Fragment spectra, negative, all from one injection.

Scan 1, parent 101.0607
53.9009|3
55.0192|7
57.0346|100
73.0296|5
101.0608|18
Ion C5H9O2-, likely [M-H]- of C5H10O2; structure open. Estimated probability 0.90. It comes off at 339 s. Collision energy 50.
Assigned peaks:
55.0192 C3H3O- loss of C2H6O
57.0346 C3H5O- loss of C2H4O
73.0296 C3H5O2- loss of C2H4
101.0608 C5H9O2- precursor
Chance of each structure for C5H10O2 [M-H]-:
24% isovalerate, CC(C)CC(=O)O
8% Pivalic acid, CC(C)(C)C(=O)O
68% something else

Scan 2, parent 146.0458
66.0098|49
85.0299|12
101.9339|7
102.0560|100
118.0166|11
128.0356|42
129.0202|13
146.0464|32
[M-H]- of C5H9NO4: glutamic acid, NC(CCC(=O)O)C(=O)O. Likely class: Carboxylic acids and derivatives. Estimated probability 0.94. It comes off at 340 s. Collision energy 50.
Assigned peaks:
85.0299 C4H5O2- loss of CH3NO2
102.0560 C4H8NO2- loss of CO2
128.0356 C5H6NO3- loss of H2O
129.0202 C5H5O4- loss of NH3
146.0464 C5H8NO4- precursor
Chance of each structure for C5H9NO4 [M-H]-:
94% glutamic acid, NC(CCC(=O)O)C(=O)O
6% something else

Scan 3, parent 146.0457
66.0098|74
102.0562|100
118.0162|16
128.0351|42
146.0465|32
[M-H]- of C5H9NO4: glutamic acid, NC(CCC(=O)O)C(=O)O. Likely class: Carboxylic acids and derivatives. Estimated probability 0.95. It comes off at 351 s. Collision energy 50.
Assigned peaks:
102.0562 C4H8NO2- loss of CO2
128.0351 C5H6NO3- loss of H2O
146.0465 C5H8NO4- precursor
Chance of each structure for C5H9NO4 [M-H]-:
95% glutamic acid, NC(CCC(=O)O)C(=O)O
5% something else

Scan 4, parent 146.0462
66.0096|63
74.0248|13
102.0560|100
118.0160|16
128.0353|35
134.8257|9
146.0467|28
[M-H]- of C5H9NO4: glutamic acid, NC(CCC(=O)O)C(=O)O. Likely class: Carboxylic acids and derivatives. Estimated probability 0.94. It comes off at 346 s. Collision energy 50.
Assigned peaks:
74.0248 C2H4NO2- glycinate
102.0560 C4H8NO2- loss of CO2
128.0353 C5H6NO3- loss of H2O
146.0467 C5H8NO4- precursor
Chance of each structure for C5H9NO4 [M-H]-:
94% glutamic acid, NC(CCC(=O)O)C(=O)O
6% something else

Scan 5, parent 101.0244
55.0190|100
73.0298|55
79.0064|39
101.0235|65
Ion formula C4H5O3-; adduct and structure open. Estimated probability 1.00. It comes off at 351 s. Collision energy 40.
Assigned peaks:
55.0190 C3H3O- loss of CH2O2
73.0298 C3H5O2- loss of CO
101.0235 C4H5O3- precursor

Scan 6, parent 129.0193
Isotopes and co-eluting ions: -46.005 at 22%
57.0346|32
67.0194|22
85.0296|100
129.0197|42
Ion formula C5H5O4-; adduct and structure open. Estimated probability 0.99. It comes off at 344 s. Collision energy 50.
Assigned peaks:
57.0346 C3H5O- loss of C2O3
67.0194 C4H3O- loss of CH2O3
85.0296 C4H5O2- loss of CO2
129.0197 C5H5O4- precursor

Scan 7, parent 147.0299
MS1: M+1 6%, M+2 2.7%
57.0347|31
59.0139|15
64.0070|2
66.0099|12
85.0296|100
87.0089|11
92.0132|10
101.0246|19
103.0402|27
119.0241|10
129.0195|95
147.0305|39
Ion formula C5H7O5-; adduct and structure open. Likely class: Hydroxy acids and derivatives. Estimated probability 1.00. It comes off at 341 s. Collision energy 40.
Assigned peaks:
57.0347 C3H5O- loss of C2H2O4
59.0139 C2H3O2- loss of C3H4O3
85.0296 C4H5O2- loss of CH2O3
87.0089 C3H3O3- loss of C2H4O2
101.0246 C4H5O3- loss of CH2O2
103.0402 C4H7O3- loss of CO2
129.0195 C5H5O4- loss of H2O
147.0305 C5H7O5- precursor

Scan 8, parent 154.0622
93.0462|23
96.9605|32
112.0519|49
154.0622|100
Ion formula C6H8N3O2-; adduct and structure open. Estimated probability 1.00. It comes off at 350 s. Collision energy 30.
Assigned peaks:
93.0462 C5H5N2- loss of CH3NO2
112.0519 C4H6N3O- loss of C2H2O
154.0622 C6H8N3O2- precursor

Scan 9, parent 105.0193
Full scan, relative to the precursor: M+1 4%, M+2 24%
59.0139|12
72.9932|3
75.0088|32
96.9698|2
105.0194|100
Ion formula C3H5O4-; adduct and structure open. Estimated probability 0.99. It comes off at 351 s. Collision energy 30.
Assigned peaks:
59.0139 C2H3O2- loss of CH2O2
72.9932 C2HO3- loss of CH4O
75.0088 C2H3O3- loss of CH2O
105.0194 C3H5O4- precursor

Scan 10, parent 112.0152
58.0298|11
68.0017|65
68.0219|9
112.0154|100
Ion C3H2N3O2-, likely [M-H]- of C3H3N3O2; structure open. Estimated probability 0.97. It comes off at 341 s. Collision energy 40.
Assigned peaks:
68.0017 C2N2O-•
112.0154 C3H2N3O2- precursor

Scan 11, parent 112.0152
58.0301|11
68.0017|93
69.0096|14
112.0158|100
Ion C3H2N3O2-, likely [M-H]- of C3H3N3O2; structure open. Estimated probability 0.98. It comes off at 348 s. Collision energy 40.
Assigned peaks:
68.0017 C2N2O-•
69.0096 C2HN2O- loss of HNCO
112.0158 C3H2N3O2- precursor

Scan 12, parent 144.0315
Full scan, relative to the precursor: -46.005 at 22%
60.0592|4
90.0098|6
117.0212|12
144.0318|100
Ion formula C6H2N5-; adduct and structure open. Estimated probability 1.00. It comes off at 348 s. Collision energy 40.
Assigned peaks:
90.0098 C4N3- loss of C2H2N2
144.0318 C6H2N5- precursor

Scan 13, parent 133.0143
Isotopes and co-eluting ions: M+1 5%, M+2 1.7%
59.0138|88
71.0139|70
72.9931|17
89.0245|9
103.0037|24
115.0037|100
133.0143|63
Putatively Malic acid (C4H6O5, [M-H]-): O=C(O)CC(O)C(=O)O. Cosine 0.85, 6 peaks. It comes off at 341 s. Collision energy 40.
Assigned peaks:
59.0138 C2H3O2- acetate or sugar cross-ring ion
71.0139 C3H3O2- loss of CH2O3
72.9931 C2HO3- loss of C2H4O2
89.0245 C3H5O3- loss of CO2
115.0037 C4H3O4- loss of H2O
133.0143 C4H5O5- precursor

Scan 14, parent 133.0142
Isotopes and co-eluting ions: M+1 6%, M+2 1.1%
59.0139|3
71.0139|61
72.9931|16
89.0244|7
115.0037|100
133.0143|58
Malic acid, C4H6O5, [M-H]-, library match (level 2). SMILES O=C(O)CC(O)C(=O)O. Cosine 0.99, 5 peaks. It comes off at 350 s. Collision energy 40.
Assigned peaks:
71.0139 C3H3O2- loss of CH2O3
72.9931 C2HO3- loss of C2H4O2
89.0244 C3H5O3- loss of CO2
115.0037 C4H3O4- loss of H2O
133.0143 C4H5O5- precursor

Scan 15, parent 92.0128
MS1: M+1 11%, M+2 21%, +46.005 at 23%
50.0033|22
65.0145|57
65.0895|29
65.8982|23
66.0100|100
No confident match or formula. It comes off at 343 s. Collision energy 40.

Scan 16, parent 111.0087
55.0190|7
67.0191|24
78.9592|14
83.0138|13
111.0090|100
Ion C5H3O3-, likely [M-H]- of C5H4O3; structure open. Estimated probability 0.99. It comes off at 345 s. Collision energy 30.
Assigned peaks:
55.0190 C3H3O- loss of C2O2
67.0191 C4H3O- loss of CO2
83.0138 C4H3O2- loss of CO
111.0090 C5H3O3- precursor
Chance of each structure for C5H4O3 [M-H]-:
14% O=C1C=CC(=CO)O1 (in silico)
8% 3-hydroxy-2H-pyran-2-one, O=c1occcc1O
5% Citraconic anhydride, CC1=CC(=O)OC1=O
73% something else

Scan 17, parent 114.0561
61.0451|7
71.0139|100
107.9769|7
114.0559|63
Ion C5H8NO2-, likely [M-H]- of C5H9NO2; structure open. Estimated probability 0.91. It comes off at 343 s. Collision energy 40.
Assigned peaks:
71.0139 C3H3O2- loss of C2H5N
114.0559 C5H8NO2- precursor

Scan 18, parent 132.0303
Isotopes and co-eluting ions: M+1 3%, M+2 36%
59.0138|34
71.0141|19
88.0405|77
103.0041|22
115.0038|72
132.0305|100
[M-H]- of C4H7NO4: Aspartic acid, NC(CC(=O)O)C(=O)O. Estimated probability 0.93. It comes off at 341 s. Collision energy 20.
Assigned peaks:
59.0138 C2H3O2- acetate or sugar cross-ring ion
71.0141 C3H3O2- loss of CH3NO2
88.0405 C3H6NO2- loss of CO2
103.0041 C3H3O4- loss of CH3N
115.0038 C4H3O4- loss of NH3
132.0305 C4H6NO4- precursor
Chance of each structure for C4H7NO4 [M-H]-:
93% Aspartic acid, NC(CC(=O)O)C(=O)O
7% something else

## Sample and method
Acquired on: Thermo Orbitrap Exploris 120
Preparation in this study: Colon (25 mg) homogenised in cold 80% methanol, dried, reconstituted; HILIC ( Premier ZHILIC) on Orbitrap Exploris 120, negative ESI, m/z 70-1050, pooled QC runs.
Run type: pooled QC
This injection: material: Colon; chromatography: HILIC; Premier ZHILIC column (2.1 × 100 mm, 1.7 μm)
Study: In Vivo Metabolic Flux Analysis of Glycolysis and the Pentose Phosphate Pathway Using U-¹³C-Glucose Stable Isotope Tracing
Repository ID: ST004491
